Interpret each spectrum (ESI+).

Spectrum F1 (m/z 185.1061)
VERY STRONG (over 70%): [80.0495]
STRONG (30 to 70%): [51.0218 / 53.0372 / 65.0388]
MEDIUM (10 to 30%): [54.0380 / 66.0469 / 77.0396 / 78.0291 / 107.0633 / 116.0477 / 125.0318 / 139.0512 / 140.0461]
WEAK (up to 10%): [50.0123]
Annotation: Likely formula C12H12N2 ([M+H]+, ion C12H13N2+). Retention 1.9 min.
Peaks:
  51.0218 = C4H3+
  53.0372 = C4H5+
  65.0388 = C5H5+
  77.0396 = C6H5+
  80.0495 = C5H6N+
  116.0477 = C8H6N+

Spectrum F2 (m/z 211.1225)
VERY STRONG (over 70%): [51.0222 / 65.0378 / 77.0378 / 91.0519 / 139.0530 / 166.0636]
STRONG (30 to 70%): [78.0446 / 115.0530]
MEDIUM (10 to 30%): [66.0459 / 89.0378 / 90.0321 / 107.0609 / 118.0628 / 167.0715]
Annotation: Likely formula C14H14N2 ([M+H]+, ion C14H15N2+). Retention 1.9 min.
Peaks:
  51.0222 = C4H3+
  65.0378 = C5H5+
  77.0378 = C6H5+
  89.0378 = C7H5+
  90.0321 = C6H4N+
  107.0609 = C6H7N2+
  115.0530 = C9H7+
  139.0530 = C11H7+
  166.0636 = C12H8N+
Possible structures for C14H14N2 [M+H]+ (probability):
  0.07 N,N-diphenylaziridin-1-amine, c1ccc(N(c2ccccc2)N2CC2)cc1
  0.05 2-ethenyl-1,1-diphenylhydrazine, C=CNN(c1ccccc1)c1ccccc1
  0.88 something else

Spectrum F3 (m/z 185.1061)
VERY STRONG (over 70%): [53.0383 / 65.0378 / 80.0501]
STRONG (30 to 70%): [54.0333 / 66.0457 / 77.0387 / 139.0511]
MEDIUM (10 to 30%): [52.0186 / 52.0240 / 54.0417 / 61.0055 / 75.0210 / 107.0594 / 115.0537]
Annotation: Likely formula C12H12N2 ([M+H]+, ion C12H13N2+). Retention 1.9 min.
Peaks:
  52.0186 = C3H2N+
  53.0383 = C4H5+
  54.0333 = C3H4N+
  65.0378 = C5H5+
  77.0387 = C6H5+
  80.0501 = C5H6N+
  107.0594 = C6H7N2+
  115.0537 = C9H7+

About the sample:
Sample origin: Antarctic bacteria
Acquired on: Agilent QTOF
Medium: ISP4
Treatment: lipopolysaccharide (LPS)
Project: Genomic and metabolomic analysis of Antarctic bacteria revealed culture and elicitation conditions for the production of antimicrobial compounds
